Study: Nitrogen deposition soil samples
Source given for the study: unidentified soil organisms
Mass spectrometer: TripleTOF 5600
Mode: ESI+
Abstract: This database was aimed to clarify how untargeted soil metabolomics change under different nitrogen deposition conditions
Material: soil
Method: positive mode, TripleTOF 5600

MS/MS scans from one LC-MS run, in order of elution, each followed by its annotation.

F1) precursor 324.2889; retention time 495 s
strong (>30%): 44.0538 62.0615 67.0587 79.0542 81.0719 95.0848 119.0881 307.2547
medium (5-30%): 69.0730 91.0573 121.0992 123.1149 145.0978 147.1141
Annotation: NAE 18:2, C20H37NO2, [M+H]+; N-acylethanolamine by its class-specific fragments.
Assigned peaks: 62.0615 C2H8NO+ | 79.0542 C6H7+ | 95.0848 C7H11+

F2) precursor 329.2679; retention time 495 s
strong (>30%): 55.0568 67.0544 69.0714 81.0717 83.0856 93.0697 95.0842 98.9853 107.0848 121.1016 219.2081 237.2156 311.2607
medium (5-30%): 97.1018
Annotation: C19H37O4+; most likely C19H36O4 as [M+H]+. No structure assigned. Class: Glycerolipids.
Assigned peaks: 67.0544 C5H7+ | 69.0714 C5H9+ | 83.0856 C6H11+ | 93.0697 C7H9+ | 95.0842 C7H11+ | 97.1018 C7H13+ | 107.0848 C8H11+ | 121.1016 C9H13+ | 311.2607 C19H35O3+ loss of H2O

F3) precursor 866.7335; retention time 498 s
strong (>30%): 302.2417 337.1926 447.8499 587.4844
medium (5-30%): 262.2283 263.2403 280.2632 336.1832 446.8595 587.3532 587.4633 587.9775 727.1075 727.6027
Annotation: Unknown.

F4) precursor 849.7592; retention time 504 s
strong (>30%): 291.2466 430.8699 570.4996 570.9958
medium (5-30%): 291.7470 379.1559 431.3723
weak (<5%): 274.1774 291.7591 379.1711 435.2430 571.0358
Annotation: Unknown.

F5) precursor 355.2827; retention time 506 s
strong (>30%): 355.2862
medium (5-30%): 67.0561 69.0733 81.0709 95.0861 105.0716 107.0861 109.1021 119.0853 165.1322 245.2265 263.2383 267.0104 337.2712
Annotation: C21H38O4, [M+H]+: MG 18:2 or an isomer (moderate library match). Compound class: monoacylglycerol.
Assigned peaks: 81.0709 C6H9+ | 95.0861 C7H11+ | 107.0861 C8H11+ | 109.1021 C8H13+ | 119.0853 C9H11+ | 245.2265 C18H29+ | 263.2383 C18H31O+ loss of C3H8O3 | 337.2712 C21H37O3+ loss of H2O | 355.2862 C21H39O4+ (precursor)

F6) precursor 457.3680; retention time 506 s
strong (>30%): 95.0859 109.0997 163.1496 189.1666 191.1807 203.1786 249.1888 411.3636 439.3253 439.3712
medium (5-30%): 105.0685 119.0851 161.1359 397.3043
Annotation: C30H49O3+; most likely C30H48O3 as [M+H]+. No structure assigned. Class: Prenol lipids.
Assigned peaks: 95.0859 C7H11+ | 105.0685 C8H9+ | 109.0997 C8H13+ | 119.0851 C9H11+ | 163.1496 C12H19+ | 191.1807 C14H23+ | 203.1786 C15H23+ | 411.3636 C29H47O+ loss of CH2O2
Chance of each structure for C30H48O3 [M+H]+: Oleanolic acid, CC1(C)CCC2(C(=O)O)CCC3(C)C(=CCC4C5(C)CCC(O)C(C)(C)C5CCC43C)C2C1 (30%) | Ursolic acid, CC1CCC2(C(=O)O)CCC3(C)C(=CCC4C5(C)CCC(O)C(C)(C)C5CCC43C)C2C1C (15%) | CC(C)=C1CCC2(C(=O)O)CCC3(C)C(CCC4C5(C)CCC(O)C(C)(C)C5CCC43C)C12 (8%) | 28-oxoallobetulin, CC1(C)CCC23CCC4(C)C(CCC5C6(C)CCC(O)C(C)(C)C6CCC54C)C2C1OC3=O (4%) | Maprounic acid, CC1(C)CCC2(C(=O)O)CC=C3C(C)(CCC4C3(C)CCC3C(C)(C)C(O)CCC43C)C2C1 (3%) | none of these (40%)

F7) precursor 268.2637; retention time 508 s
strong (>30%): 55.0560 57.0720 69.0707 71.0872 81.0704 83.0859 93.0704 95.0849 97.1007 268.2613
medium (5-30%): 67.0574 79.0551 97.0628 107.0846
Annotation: Ion formula C17H34NO+; adduct and structure open. Class: Fatty Acyls.
Assigned peaks: 69.0707 C5H9+ | 79.0551 C6H7+ | 81.0704 C6H9+ | 83.0859 C6H11+ | 93.0704 C7H9+ | 95.0849 C7H11+ | 97.1007 C7H13+ | 107.0846 C8H11+ | 268.2613 C17H34NO+ (precursor)

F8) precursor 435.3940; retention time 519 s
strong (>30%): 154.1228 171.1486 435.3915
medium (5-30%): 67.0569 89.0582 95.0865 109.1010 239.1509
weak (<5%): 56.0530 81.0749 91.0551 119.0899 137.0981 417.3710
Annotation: Ion formula C27H51N2O2+; adduct and structure open.
Assigned peaks: 95.0865 C7H11+ | 109.1010 C8H13+ | 154.1228 C9H16NO+ | 171.1486 C9H19N2O+ | 435.3915 C27H51N2O2+ (precursor)

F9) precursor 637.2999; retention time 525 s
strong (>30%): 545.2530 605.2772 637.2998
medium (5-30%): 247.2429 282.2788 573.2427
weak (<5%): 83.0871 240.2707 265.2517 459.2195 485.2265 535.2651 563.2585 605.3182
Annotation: C37H41N4O6+; most likely C37H40N4O6 as [M+H]+. No structure assigned. Class: Tetrapyrroles and derivatives.
Assigned peaks: 247.2429 C18H31+ | 485.2265 C33H29N2O2+ | 545.2530 C34H33N4O3+ loss of C3H8O3 | 563.2585 C35H35N2O5+ loss of C2H6N2O | 573.2427 C36H33N2O5+ loss of CH8N2O | 605.2772 C36H37N4O5+ loss of CH4O | 637.2998 C37H41N4O6+ (precursor)
Chance of each structure for C37H40N4O6 [M+H]+: C=Cc1c(C)c2cc3nc(c(CC(=O)OC)c4nc(cc5[nH]c(cc1[nH]2)c(C)c5CC)C(C)=C4C(=O)OC)C(=CCC(=O)OC)C3C (26%) | C=Cc1c(C)c2cc3nc(c(CCC(=O)OC)c4nc(cc5[nH]c(cc1[nH]2)c(C)c5CC)C(C)=C4C(=O)OC)C(CCC(=O)O)=C3C (3%) | none of these (71%)

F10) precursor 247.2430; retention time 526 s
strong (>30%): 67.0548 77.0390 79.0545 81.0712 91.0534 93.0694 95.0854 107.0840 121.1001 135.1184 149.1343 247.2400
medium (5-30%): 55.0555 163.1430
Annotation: Ion formula C18H31+; adduct and structure open.
Assigned peaks: 55.0555 C4H7+ | 67.0548 C5H7+ | 77.0390 C6H5+ | 79.0545 C6H7+ | 81.0712 C6H9+ | 91.0534 C7H7+ | 93.0694 C7H9+ | 95.0854 C7H11+ | 107.0840 C8H11+ | 121.1001 C9H13+ | 135.1184 C10H15+ | 247.2400 C18H31+ (precursor)

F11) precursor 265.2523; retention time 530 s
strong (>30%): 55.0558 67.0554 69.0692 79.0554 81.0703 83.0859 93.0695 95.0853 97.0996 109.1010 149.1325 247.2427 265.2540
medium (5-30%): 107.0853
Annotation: Ion formula C18H33O+; adduct and structure open. Class: Fatty Acyls.
Assigned peaks: 55.0558 C4H7+ | 67.0554 C5H7+ | 69.0692 C5H9+ | 79.0554 C6H7+ | 81.0703 C6H9+ | 83.0859 C6H11+ | 93.0695 C7H9+ | 95.0853 C7H11+ | 107.0853 C8H11+ | 109.1010 C8H13+ | 149.1325 C11H17+ | 247.2427 C18H31+ loss of H2O | 265.2540 C18H33O+ (precursor)

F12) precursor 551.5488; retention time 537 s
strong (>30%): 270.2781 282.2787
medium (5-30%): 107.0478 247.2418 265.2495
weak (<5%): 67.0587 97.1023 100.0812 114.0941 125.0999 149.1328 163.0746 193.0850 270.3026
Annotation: Ion formula C35H71N2O2+; adduct and structure open.
Assigned peaks: 107.0478 C7H7O+ | 247.2418 C18H31+ | 270.2781 C17H36NO+ | 282.2787 C18H36NO+

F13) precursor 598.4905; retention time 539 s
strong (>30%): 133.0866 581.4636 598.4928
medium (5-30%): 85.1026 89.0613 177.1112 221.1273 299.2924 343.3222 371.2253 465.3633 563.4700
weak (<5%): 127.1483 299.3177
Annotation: C31H68NO9+; most likely C31H64O9 as [M+NH4]+. No structure assigned. Class: Organooxygen compounds.
Assigned peaks: 85.1026 C6H13+ | 127.1483 C9H19+ | 299.2924 C19H39O2+ | 371.2253 C16H35O9+ | 581.4636 C31H65O9+ loss of NH3 | 598.4928 C31H68NO9+ (precursor)
Chance of each structure for C31H64O9 [M+NH4]+: CCCCCCCCCCCCCCCOCCOCCOCCOCCOCCOCCOCCOCCO (49%) | CC(C)CCCC(C)CCCC(C)CCOCCOCCOCCOCCOCCOCCOCCOCCO (5%) | none of these (46%)

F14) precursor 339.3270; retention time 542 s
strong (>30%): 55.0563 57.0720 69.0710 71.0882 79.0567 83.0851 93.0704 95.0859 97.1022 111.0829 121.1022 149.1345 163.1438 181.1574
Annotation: Ion formula C22H43O2+; adduct and structure open. Class: Fatty Acyls.
Assigned peaks: 69.0710 C5H9+ | 83.0851 C6H11+ | 93.0704 C7H9+ | 95.0859 C7H11+ | 97.1022 C7H13+ | 121.1022 C9H13+ | 181.1574 C12H21O+

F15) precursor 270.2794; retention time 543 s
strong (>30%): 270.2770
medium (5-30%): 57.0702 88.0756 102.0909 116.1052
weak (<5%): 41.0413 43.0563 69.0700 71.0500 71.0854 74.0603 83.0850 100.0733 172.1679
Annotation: Ion formula C17H36NO+; adduct and structure open. Class: Fatty Acyls.
Assigned peaks: 57.0702 C4H9+ | 69.0700 C5H9+ | 71.0500 C4H7O+ | 71.0854 C5H11+ | 74.0603 C3H8NO+ | 83.0850 C6H11+ | 88.0756 C4H10NO+ | 102.0909 C5H12NO+ | 270.2770 C17H36NO+ (precursor)

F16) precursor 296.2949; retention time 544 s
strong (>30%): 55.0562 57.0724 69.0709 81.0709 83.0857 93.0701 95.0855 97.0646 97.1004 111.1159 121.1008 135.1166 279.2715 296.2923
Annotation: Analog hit: FA 18:1 amide | [M+H]+ | delta +14.0157 | +CH2. That gives C19H37NO ([M+H]+). Reads as one more CH2 (methylated form or homolog). The scaffold is a hypothesis.
Assigned peaks: 69.0709 C5H9+ | 81.0709 C6H9+ | 83.0857 C6H11+ | 93.0701 C7H9+ | 95.0855 C7H11+ | 97.0646 C6H9O+ | 97.1004 C7H13+ | 111.1159 C8H15+ | 121.1008 C9H13+ | 135.1166 C10H15+ | 296.2923 C19H38NO+ (precursor)

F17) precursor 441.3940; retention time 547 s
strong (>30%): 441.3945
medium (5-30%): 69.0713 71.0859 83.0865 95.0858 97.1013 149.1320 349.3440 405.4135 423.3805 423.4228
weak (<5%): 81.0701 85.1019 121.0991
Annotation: Ion formula C27H53O4+; adduct and structure open. Class: Glycerolipids.
Assigned peaks: 69.0713 C5H9+ | 71.0859 C5H11+ | 81.0701 C6H9+ | 83.0865 C6H11+ | 85.1019 C6H13+ | 95.0858 C7H11+ | 97.1013 C7H13+ | 149.1320 C11H17+ | 349.3440 C24H45O+ loss of C3H8O3 | 423.3805 C27H51O3+ loss of H2O | 441.3945 C27H53O4+ (precursor)

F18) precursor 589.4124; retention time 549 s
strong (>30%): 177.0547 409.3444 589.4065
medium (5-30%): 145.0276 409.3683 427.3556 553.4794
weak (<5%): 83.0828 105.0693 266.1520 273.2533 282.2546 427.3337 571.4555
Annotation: Ion formula C35H57O7+; adduct and structure open. This ion alone may not settle the call.
Assigned peaks: 145.0276 C9H5O2+ | 177.0547 C10H9O3+ | 409.3444 C29H45O+ | 409.3683 C26H49O3+ | 427.3556 C29H47O2+ | 589.4065 C35H57O7+ (precursor)

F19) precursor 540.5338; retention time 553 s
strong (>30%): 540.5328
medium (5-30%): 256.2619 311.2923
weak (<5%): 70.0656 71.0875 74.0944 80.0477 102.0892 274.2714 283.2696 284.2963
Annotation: Ion formula C34H70NO3+; adduct and structure open.
Assigned peaks: 256.2619 C16H34NO+ | 284.2963 C18H38NO+ | 311.2923 C20H39O2+ | 540.5328 C34H70NO3+ (precursor)

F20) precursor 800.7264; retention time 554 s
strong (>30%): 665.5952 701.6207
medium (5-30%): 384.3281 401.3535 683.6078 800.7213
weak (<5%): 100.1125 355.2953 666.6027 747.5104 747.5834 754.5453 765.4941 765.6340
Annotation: Not annotated.

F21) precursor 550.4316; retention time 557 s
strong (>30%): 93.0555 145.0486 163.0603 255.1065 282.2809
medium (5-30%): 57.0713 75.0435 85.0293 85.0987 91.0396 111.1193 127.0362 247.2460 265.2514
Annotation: Ion formula C29H60NO8+; adduct and structure open.
Assigned peaks: 57.0713 C4H9+ | 75.0435 C3H7O2+ | 85.0293 C4H5O2+ | 91.0396 C3H7O3+ | 93.0555 C3H9O3+ | 145.0486 C6H9O4+ | 163.0603 C6H11O5+ | 255.1065 C9H19O8+ | 265.2514 C18H33O+ | 282.2809 C18H36NO+

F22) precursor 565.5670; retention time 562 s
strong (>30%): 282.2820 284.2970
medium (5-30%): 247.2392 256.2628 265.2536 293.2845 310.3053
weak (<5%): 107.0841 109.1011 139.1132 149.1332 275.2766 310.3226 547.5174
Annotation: Ion formula C36H73N2O2+; adduct and structure open.
Assigned peaks: 247.2392 C13H31N2O2+ | 256.2628 C16H34NO+ | 265.2536 C18H33O+ | 282.2820 C18H36NO+ | 284.2970 C18H38NO+ | 293.2845 C20H37O+
Chance of each structure for C36H72N2O2 [M+H]+: CCCCCCCCCCCCCCCCCC(=O)NC(C)NC(=O)CCCCCCCCCCCCCCC (in silico) (15%) | none of these (85%)

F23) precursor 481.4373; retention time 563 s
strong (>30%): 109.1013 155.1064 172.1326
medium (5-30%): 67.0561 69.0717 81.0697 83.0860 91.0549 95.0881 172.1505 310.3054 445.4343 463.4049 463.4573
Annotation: Level 4: C29H56N2O3 | [M+H]+.
Assigned peaks: 81.0697 C6H9+ | 83.0860 C6H11+ | 91.0549 C7H7+ | 109.1013 C8H13+ | 155.1064 C9H15O2+ | 172.1326 C9H18NO2+

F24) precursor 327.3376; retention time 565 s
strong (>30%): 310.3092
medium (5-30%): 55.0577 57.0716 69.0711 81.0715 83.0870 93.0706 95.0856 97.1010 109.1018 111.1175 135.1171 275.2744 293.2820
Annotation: C20H43N2O+; most likely C20H42N2O as [M+H]+. No structure assigned.
Assigned peaks: 69.0711 C5H9+ | 83.0870 C6H11+ | 93.0706 C7H9+ | 95.0856 C7H11+ | 97.1010 C7H13+ | 109.1018 C8H13+ | 111.1175 C8H15+ | 135.1171 C10H15+ | 310.3092 C20H40NO+ loss of NH3

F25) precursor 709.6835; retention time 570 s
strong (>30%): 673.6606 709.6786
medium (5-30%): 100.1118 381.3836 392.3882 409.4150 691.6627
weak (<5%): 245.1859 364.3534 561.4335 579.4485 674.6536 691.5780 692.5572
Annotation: C44H89N2O4+; most likely C44H88N2O4 as [M+H]+. No structure assigned. Class: Fatty Acyls.
Assigned peaks: 100.1118 C6H14N+ | 381.3836 C24H49N2O+ | 392.3882 C26H50NO+ | 409.4150 C26H53N2O+ | 673.6606 C44H85N2O2+ loss of 2 H2O | 709.6786 C44H89N2O4+ (precursor)
Chance of each structure for C44H88N2O4 [M+H]+: CCCCCCC(O)CCCCCCCCCCC(=O)NCCCCCCCCNC(=O)CCCCCCCCCCC(O)CCCCCC (in silico) (13%) | 2-hydroxy-N-[4-(2-hydroxyicosanoylamino)butyl]icosanamide, CCCCCCCCCCCCCCCCCCC(O)C(=O)NCCCCNC(=O)C(O)CCCCCCCCCCCCCCCCCC (4%) | CCCCCCCCC(O)CCCCCCCCCCC(=O)NCCCCCCNC(=O)CCCCCCCCCCC(O)CCCCCC (in silico) (3%) | none of these (80%)

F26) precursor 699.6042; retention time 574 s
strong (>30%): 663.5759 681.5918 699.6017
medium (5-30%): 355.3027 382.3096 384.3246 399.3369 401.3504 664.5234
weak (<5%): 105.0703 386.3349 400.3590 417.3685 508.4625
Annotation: No confident match or formula.

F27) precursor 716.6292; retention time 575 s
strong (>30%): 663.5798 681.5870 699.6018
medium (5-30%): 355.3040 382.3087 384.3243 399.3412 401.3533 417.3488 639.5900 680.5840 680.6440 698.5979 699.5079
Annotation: No annotation.

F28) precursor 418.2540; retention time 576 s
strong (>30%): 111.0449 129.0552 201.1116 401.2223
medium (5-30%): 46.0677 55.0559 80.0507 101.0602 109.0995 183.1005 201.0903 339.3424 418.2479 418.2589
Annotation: No confident match or formula.

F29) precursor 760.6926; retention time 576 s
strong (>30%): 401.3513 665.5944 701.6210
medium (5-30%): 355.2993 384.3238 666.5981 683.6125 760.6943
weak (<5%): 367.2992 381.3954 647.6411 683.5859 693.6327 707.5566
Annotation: Unassigned.

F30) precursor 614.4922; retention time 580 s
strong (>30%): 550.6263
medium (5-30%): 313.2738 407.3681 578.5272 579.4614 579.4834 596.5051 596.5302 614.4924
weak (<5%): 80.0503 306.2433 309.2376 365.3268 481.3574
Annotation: No confident match or formula.

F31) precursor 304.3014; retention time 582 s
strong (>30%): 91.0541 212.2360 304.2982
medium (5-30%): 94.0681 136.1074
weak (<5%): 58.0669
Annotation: Ion formula C21H38N+; adduct and structure open. Class: Benzene and substituted derivatives.
Assigned peaks: 91.0541 C7H7+ | 212.2360 C14H30N+ loss of C7H8 | 304.2982 C21H38N+ (precursor)

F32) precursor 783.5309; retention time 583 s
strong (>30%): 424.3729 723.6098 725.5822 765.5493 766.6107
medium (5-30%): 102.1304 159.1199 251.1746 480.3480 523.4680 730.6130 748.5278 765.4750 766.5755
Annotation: Unknown.

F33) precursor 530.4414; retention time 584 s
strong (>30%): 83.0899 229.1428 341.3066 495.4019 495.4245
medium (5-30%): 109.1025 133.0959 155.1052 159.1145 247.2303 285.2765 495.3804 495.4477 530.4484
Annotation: Ion formula C30H60NO6+; adduct and structure open. Class: Glycerolipids.
Assigned peaks: 109.1025 C8H13+ | 155.1052 C9H15O2+ | 229.1428 C12H21O4+ | 285.2765 C18H37O2+ | 341.3066 C21H41O3+ | 495.4019 C30H55O5+ loss of H2O + NH3
